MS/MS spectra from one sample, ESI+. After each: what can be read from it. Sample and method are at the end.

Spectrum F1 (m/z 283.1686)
143.085  13 C11H11+; 169.101  30 C13H13+; 177.088  21; 181.101  15 C14H13+
183.116  28 C14H15+; 195.116  19 C15H15+; 210.140  16 C16H18+•; 223.148  37 C17H19+
265.158  32 C19H21O+; 283.169  100 C19H23O2+ (precursor)
Identity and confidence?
Ion formula C19H23O2+; adduct and structure open. RT 4.4 min.

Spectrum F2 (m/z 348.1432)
81.070  14 C6H9+; 95.085  13 C7H11+; 107.085  15 C8H11+; 109.101  17 C8H13+
123.044  24 C7H7O2+; 135.080  20 C9H11O+; 137.059  11 C8H9O2+; 163.075  100 C10H11O2+
169.049  45 C8H9O4+; 329.210  16
Best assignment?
Likely formula C18H18O6 ([M+NH4]+, ion C18H22NO6+). RT 4.4 min.

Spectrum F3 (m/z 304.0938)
69.033  3; 113.059  100 C6H9O2+; 123.044  4; 145.101  4 C11H13+
161.096  3; 163.111  5; 231.065  12 C14H10NNaO+•; 232.068  4
257.044  3; 304.092  24 C17H15NNaO3+ (precursor)
Identity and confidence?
Likely formula C17H15NO3 ([M+Na]+, ion C17H15NNaO3+). Another ion of the same compound would help confirm this. RT 4.5 min.

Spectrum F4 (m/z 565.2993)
67.054  42 C5H7+; 85.065  99 C5H9O+; 95.049  63 C6H7O+; 113.059  92 C6H9O2+
223.148  56 C17H19+; 253.194  56 C19H25+; 283.169  95 C19H23O2+; 313.216  59 C21H29O2+
489.248  54 C27H37O8+; 547.289  100 C30H43O9+
Best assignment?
Ion formula C30H45O10+; adduct and structure open. RT 4.5 min.

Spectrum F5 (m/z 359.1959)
58.065  76 C3H8N+; 132.080  23 C9H10N+; 177.088  18; 188.070  13 C11H10NO2+
207.098  10; 230.153  59 C15H20NO+; 282.147  9; 299.175  100 C18H23N2O2+
300.180  10; 341.184  12
What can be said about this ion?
Likely formula C20H26N2O4 ([M+H]+, ion C20H27N2O4+). RT 4.6 min.

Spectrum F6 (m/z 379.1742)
141.091  15 C8H13O2+; 167.070  30 C9H11O3+; 175.075  16 C11H11O2+; 195.101  100 C11H15O3+
203.070  48 C12H11O3+; 221.080  76 C12H13O4+; 317.173  26 C19H25O4+; 343.153  28 C20H23O5+
361.163  73 C20H25O6+; 379.172  24 C20H27O7+ (precursor)
Identity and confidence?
Likely formula C20H26O7 ([M+H]+, ion C20H27O7+). RT 4.6 min.

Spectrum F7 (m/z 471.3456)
71.049  65 C4H7O+; 107.085  26 C8H11+; 109.101  32 C8H13+; 115.075  100 C6H11O2+
127.111  36 C8H15O+; 219.137  28 C14H19O2+; 259.169  36 C17H23O2+; 329.247  40 C22H33O2+
453.335  55 C30H45O3+; 471.345  41 C30H47O4+ (precursor)
Identity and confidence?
Ion formula C30H47O4+; adduct and structure open. RT 4.6 min.

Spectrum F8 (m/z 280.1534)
67.054  9 C5H7+; 69.070  4 C5H9+; 81.070  15 C6H9+; 95.085  15 C7H11+
105.070  4 C8H9+; 109.101  8 C8H13+; 123.117  5 C9H15+; 133.101  4 C10H13+
175.111  100 C12H15O+; 176.115  7
What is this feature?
Ion formula C15H22NO4+; adduct and structure open. RT 4.7 min.

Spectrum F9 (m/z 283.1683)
143.085  13 C11H11+; 169.101  33 C13H13+; 181.101  16 C14H13+; 183.116  32 C14H15+
195.116  20 C15H15+; 210.140  18 C16H18+•; 223.147  38 C17H19+; 247.147  14 C19H19+
265.158  35 C19H21O+; 283.168  100 C19H23O2+ (precursor)
Annotation?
Ion formula C19H23O2+; adduct and structure open. RT 4.8 min.

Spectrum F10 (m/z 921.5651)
113.060  16 C6H9O2+; 223.148  12 C17H19+; 265.159  21 C19H21O+; 283.169  100 C19H23O2+
301.179  43 C19H25O3+; 385.235  12; 425.269  15 C27H37O4+; 443.278  96 C27H39O5+
444.282  14; 461.289  41 C27H41O6+
Which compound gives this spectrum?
Ion formula C54H81O12+; adduct and structure open. RT 4.9 min.

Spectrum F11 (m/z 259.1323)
69.070  8; 129.070  17 C10H9+; 143.085  17 C11H11+; 161.059  20 C10H9O2+
163.075  8 C10H11O2+; 171.116  38 C13H15+; 199.111  12 C14H15O+; 227.106  6 C15H15O2+
231.137  7 C15H19O2+; 259.132  100 C16H19O3+ (precursor)
Best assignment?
Level 3: related to the [M+H-2H2O]+ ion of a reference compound, COC(=O)C1=CC(O)C23OOC1CC2(C)CCC3C(C)C, with -H2 (-2.0157 Da). 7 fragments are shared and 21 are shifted. Ion formula C16H19O3+. The scaffold is a hypothesis. RT 4.9 min.

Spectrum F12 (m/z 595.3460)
73.028  22 C3H5O2+; 161.096  20 C11H13O+; 191.106  56 C12H15O2+; 225.163  33 C17H21+
249.163  23 C19H21+; 267.174  50 C19H23O+; 285.184  100 C19H25O2+; 303.194  21 C19H27O3+
445.294  59 C27H41O5+; 463.304  65 C27H43O6+
Identity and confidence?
Likely formula C32H50O10 ([M+H]+, ion C32H51O10+). RT 4.9 min.

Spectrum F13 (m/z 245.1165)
70.065  7; 120.081  8; 131.085  7 C10H11+; 143.085  6 C11H11+
149.132  8; 167.143  6; 171.116  6 C13H15+; 185.153  7
227.106  45 C15H15O2+; 245.117  100 C15H17O3+ (precursor)
What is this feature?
Formula only (level 4): ion C15H17O3+; adduct uncertain. RT 4.9 min.

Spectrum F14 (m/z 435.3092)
81.070  69 C6H9+; 95.085  85 C7H11+; 103.039  71 C4H7O3+; 107.085  72 C8H11+
109.101  91 C8H13+; 121.101  68; 127.039  82 C6H7O3+; 149.132  98 C11H17+
163.148  100 C12H19+; 273.257  79 C20H33+
Identity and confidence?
Ion formula C26H43O5+; adduct and structure open. Class: Prenol lipids. RT 5.0 min.

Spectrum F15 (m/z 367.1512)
57.034  1 C3H5O+; 81.070  1 C6H9+; 109.101  1 C8H13+; 123.044  11 C7H7O2+
137.059  1 C8H9O2+; 165.091  5 C10H13O2+; 209.117  1 C12H17O3+; 283.168  1 C19H23O2+
315.159  1 C19H23O4+; 367.150  100 C20H24NaO5+ (precursor)
Best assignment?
Likely formula C20H24O5 ([M+Na]+, ion C20H24NaO5+). RT 5.1 min.

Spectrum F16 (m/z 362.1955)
107.085  7 C8H11+; 121.101  7; 123.044  100 C7H7O2+; 135.080  16 C9H11O+
137.059  9 C8H9O2+; 161.059  15 C10H9O2+; 163.075  50 C10H11O2+; 165.091  54 C10H13O2+
167.106  10 C10H15O2+; 345.168  36 C20H25O5+
Best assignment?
Likely formula C20H24O5 ([M+NH4]+, ion C20H28NO5+). RT 5.1 min.

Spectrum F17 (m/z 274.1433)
69.070  4 C5H9+; 95.085  4 C7H11+; 109.101  5 C8H13+; 133.101  3 C10H13+
137.096  3 C9H13O+; 147.116  4 C11H15+; 161.132  3 C12H17+; 230.153  3 C15H20NO+
257.080  3; 274.143  100 C16H20NO3+ (precursor)
Identity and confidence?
Likely formula C16H19NO3 ([M+H]+, ion C16H20NO3+). RT 5.1 min.

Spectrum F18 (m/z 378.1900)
95.049  5 C6H7O+; 123.044  70 C7H7O2+; 137.059  47 C8H9O2+; 137.096  6 C9H13O+
165.054  4 C9H9O3+; 165.091  100 C10H13O2+; 166.094  6; 197.080  24 C10H13O4+
301.143  5 C18H21O4+; 361.163  29 C20H25O6+
Annotation?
Likely formula C20H24O6 ([M+NH4]+, ion C20H28NO6+). RT 5.2 min.

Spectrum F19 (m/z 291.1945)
81.070  25 C6H9+; 83.085  18 C6H11+; 93.070  18 C7H9+; 95.085  42 C7H11+
109.065  17 C7H9O+; 123.080  18 C8H11O+; 137.059  19 C8H9O2+; 161.096  25 C11H13O+
273.184  33 C18H25O2+; 291.195  100 C18H27O3+ (precursor)
Annotation?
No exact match. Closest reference: FA 18:4 ([M+H]+ 277.2162), shifted by +13.9793 (+O -H2). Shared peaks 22, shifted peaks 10. Likely C18H26O3, observed as [M+H]+. The link is tentative. RT 5.2 min.

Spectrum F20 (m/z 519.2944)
95.049  11 C6H7O+; 133.101  57 C10H13+; 209.132  21 C16H17+; 251.142  16 C18H19O+
271.169  12 C18H23O2+; 281.153  27 C19H21O2+; 299.164  13 C19H23O3+; 317.174  100 C19H25O4+
359.184  16 C21H27O5+; 441.262  26 C27H37O5+
What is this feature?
Ion formula C29H43O8+; adduct and structure open. Class: Steroids and steroid derivatives. RT 5.4 min.

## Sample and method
Source: Alternaria
MS platform: Q Exactive
Sample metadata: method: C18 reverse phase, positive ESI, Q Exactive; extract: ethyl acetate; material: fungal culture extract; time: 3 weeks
Project: Chemical and Genetic Fungal Diversity
